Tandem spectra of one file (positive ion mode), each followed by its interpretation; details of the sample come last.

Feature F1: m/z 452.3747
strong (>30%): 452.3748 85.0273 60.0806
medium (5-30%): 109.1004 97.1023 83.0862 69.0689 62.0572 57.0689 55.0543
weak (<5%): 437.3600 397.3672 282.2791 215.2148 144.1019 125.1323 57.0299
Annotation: Composition C27H50NO4+; not identified further. Likely class: Fatty Acyls. Confidence 1.00. Eluted at 15.8 min.
Assigned peaks: 452.3748 = C27H50NO4+ (precursor); 397.3672 = C25H49O3+ loss of C2HNO; 282.2791 = C18H36NO+; 144.1019 = C7H14NO2+; 125.1323 = C9H17+; 109.1004 = C8H13+; 85.0273 = C4H5O2+; 83.0862 = C6H11+; 69.0689 = C5H9+; 60.0806 = C3H10N+; 57.0689 = C4H9+; 55.0543 = C4H7+

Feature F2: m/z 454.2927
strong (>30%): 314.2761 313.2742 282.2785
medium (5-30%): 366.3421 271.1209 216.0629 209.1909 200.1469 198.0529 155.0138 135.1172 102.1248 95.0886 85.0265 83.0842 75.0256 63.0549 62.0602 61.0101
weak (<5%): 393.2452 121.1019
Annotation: Fragments are those of a lysophosphatidylethanolamine. Mass fits LPE 16:0, C21H44NO7P, as [M+H]+. Eluted at 17.6 min.
Assigned peaks: 313.2742 = C19H37O3+; 282.2785 = C18H36NO+; 216.0629 = C5H15NO6P+; 198.0529 = C5H13NO5P+; 135.1172 = C10H15+; 121.1019 = C9H13+; 62.0602 = C2H8NO+

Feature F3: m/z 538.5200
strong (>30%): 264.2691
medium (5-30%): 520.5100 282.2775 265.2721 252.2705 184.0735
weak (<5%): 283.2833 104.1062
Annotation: Head-group and chain ions give ceramide: Cer 18:1;O2/16:0, C34H67NO3, [M+H]+. Eluted at 16.9 min.
Assigned peaks: 520.5100 = C34H66NO2+ loss of H2O; 282.2775 = C18H36NO+; 264.2691 = C18H34N+

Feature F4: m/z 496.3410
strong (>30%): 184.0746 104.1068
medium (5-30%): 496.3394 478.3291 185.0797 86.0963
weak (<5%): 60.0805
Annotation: C24H51NO7P, seen as [M]+: LPC 16:0. Branching and the place of the chain on the backbone are not determined. Eluted at 18.1 min.
Assigned peaks: 496.3394 = C24H51NO7P+ (precursor); 478.3291 = C24H49NO6P+ loss of H2O; 184.0746 = C12H10NO+; 104.1068 = C5H14NO+; 86.0963 = C5H12N+; 60.0805 = C3H10N+

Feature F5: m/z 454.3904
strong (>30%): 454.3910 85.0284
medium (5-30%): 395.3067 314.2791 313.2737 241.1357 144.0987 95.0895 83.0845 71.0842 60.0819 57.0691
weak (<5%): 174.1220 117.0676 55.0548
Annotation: Composition C27H52NO4+; not identified further. Confidence 1.00. Eluted at 16.8 min.
Assigned peaks: 454.3910 = C27H52NO4+ (precursor); 313.2737 = C19H37O3+; 85.0284 = C4H5O2+; 83.0845 = C6H11+; 57.0691 = C4H9+; 55.0548 = C4H7+

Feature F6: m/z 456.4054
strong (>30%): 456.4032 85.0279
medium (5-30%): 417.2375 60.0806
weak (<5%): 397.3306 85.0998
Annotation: Fragments are those of a acylcarnitine. Mass fits CAR 20:0, C27H53NO4, as [M+H]+. Eluted at 18.6 min.
Assigned peaks: 456.4032 = C27H54NO4+ (precursor); 397.3306 = C24H45O4+ loss of C3H9N; 85.0279 = C4H5O2+; 60.0806 = C3H10N+

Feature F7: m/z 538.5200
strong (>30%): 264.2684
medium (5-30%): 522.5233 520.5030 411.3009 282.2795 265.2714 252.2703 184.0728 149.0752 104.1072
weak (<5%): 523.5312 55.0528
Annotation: Fragments are those of a ceramide. Mass fits Cer 18:1;O2/16:0, C34H67NO3, as [M+H]+. Eluted at 16.4 min.
Assigned peaks: 282.2795 = C18H36NO+; 264.2684 = C18H34N+

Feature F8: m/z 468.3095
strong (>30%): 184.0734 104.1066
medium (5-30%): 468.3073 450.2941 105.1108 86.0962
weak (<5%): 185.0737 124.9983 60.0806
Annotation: Fragments are those of a lysophosphatidylcholine. Mass fits LPC 14:0, C22H46NO7P, as [M+H]+. Eluted at 22.5 min.
Assigned peaks: 468.3073 = C22H47NO7P+ (precursor); 184.0734 = C5H15NO4P+; 104.1066 = C5H14NO+; 86.0962 = C5H12N+; 60.0806 = C3H10N+

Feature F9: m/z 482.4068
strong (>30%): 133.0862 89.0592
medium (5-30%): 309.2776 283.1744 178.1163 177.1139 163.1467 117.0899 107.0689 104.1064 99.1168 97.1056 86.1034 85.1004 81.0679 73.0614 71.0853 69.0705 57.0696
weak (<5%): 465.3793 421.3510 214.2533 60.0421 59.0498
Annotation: Composition C25H56NO7+; not identified further. Confidence 1.00. Eluted at 16.0 min.
Assigned peaks: 465.3793 = C25H53O7+ loss of NH3; 421.3510 = C23H49O6+ loss of C2H7NO; 283.1744 = C12H27O7+; 214.2533 = C14H32N+; 117.0899 = C6H13O2+; 99.1168 = C7H15+; 85.1004 = C6H13+; 71.0853 = C5H11+; 69.0705 = C5H9+; 59.0498 = C3H7O+; 57.0696 = C4H9+

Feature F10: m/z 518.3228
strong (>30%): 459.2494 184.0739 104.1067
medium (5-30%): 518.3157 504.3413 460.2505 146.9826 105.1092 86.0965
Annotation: Level 3: C24H50NO7P | [M+Na]+ | LPC 16:0 or isomer. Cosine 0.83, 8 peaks. Eluted at 16.0 min.
Assigned peaks: 518.3157 = C24H50NNaO7P+ (precursor); 459.2494 = C21H41NaO7P+ loss of C3H9N; 104.1067 = C5H14NO+; 86.0965 = C5H12N+

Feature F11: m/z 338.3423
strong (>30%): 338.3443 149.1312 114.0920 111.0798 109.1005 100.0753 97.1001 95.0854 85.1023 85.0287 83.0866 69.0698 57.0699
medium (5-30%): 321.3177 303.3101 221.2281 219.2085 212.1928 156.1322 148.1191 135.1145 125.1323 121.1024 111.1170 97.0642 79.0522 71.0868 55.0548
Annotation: Composition C22H44NO+; not identified further. Confidence 0.95. Eluted at 15.5 min.
Assigned peaks: 338.3443 = C22H44NO+ (precursor); 149.1312 = C11H17+; 125.1323 = C9H17+; 114.0920 = C6H12NO+; 111.1170 = C8H15+; 111.0798 = C7H11O+; 109.1005 = C8H13+; 100.0753 = C5H10NO+; 97.1001 = C7H13+; 97.0642 = C6H9O+; 95.0854 = C7H11+; 69.0698 = C5H9+; 57.0699 = C4H9+; 55.0548 = C4H7+

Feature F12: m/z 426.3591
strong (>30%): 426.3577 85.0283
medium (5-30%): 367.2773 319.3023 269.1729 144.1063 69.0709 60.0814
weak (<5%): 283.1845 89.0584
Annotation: Composition C25H48NO4+; not identified further. Confidence 0.99. Eluted at 16.1 min.
Assigned peaks: 426.3577 = C25H48NO4+ (precursor); 269.1729 = C15H25O4+; 85.0283 = C4H5O2+; 60.0814 = C3H10N+

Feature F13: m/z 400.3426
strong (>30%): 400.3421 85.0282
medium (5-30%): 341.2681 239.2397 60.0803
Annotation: Composition C23H46NO4+; not identified further. Confidence 1.00. Eluted at 15.8 min.
Assigned peaks: 400.3421 = C23H46NO4+ (precursor); 341.2681 = C20H37O4+ loss of C3H9N; 85.0282 = C4H5O2+; 60.0803 = C3H10N+

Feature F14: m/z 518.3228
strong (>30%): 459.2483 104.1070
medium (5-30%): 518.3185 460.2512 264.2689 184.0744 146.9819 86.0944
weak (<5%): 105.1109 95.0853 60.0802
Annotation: C24H50NO7P, seen as [M+Na]+: LPC 16:0. The spectrum gives chain length, not branching or attachment site. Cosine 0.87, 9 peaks. Eluted at 16.5 min.
Assigned peaks: 518.3185 = C24H50NNaO7P+ (precursor); 459.2483 = C21H41NaO7P+ loss of C3H9N; 146.9819 = C2H5NaO4P+; 104.1070 = C5H14NO+; 95.0853 = C7H11+; 60.0802 = C3H10N+

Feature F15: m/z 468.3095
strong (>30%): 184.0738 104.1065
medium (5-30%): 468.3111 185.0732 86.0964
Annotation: LPC 14:0, C22H46NO7P, [M+H]+; lysophosphatidylcholine by its class-specific fragments. The spectrum gives chain length, not branching or attachment site. Eluted at 21.9 min.
Assigned peaks: 468.3111 = C22H47NO7P+ (precursor); 184.0738 = C5H15NO4P+; 104.1065 = C5H14NO+; 86.0964 = C5H12N+

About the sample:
Source: Homo sapiens
Acquired on: 6545 Q-TOF LC/MS
Material: lung cancer cell lysate
Strain: A549
Study: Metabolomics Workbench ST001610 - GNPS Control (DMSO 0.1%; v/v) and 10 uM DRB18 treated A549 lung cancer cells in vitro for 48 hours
